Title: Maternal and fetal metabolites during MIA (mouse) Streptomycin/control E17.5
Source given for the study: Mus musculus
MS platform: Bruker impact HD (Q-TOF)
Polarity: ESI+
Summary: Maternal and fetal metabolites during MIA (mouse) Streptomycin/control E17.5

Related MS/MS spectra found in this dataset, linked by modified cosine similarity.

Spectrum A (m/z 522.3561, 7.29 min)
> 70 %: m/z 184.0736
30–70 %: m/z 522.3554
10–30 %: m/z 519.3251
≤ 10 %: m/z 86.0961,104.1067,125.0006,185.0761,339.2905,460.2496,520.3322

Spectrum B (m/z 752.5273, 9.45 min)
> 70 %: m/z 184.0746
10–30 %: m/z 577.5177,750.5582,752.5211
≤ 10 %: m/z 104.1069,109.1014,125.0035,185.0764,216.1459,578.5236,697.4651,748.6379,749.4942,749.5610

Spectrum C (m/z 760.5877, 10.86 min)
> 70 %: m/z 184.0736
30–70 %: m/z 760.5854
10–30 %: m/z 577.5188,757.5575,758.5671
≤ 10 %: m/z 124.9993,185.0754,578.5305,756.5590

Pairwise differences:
C - A: 238.2316 (+C16H30O)
C - B: 8.0604 (+H8)

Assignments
A: Level 3: LPC 18:1 | C26H52NO7P | [M+H]+. The chain is known only by its carbons and double bonds.
C: PC 34:1, C42H82NO8P, [M+H]+; phosphatidylcholine by its class-specific fragments.
B: [M+H]+ of PC 34:5, C42H74NO8P (rule-based lipid annotation).
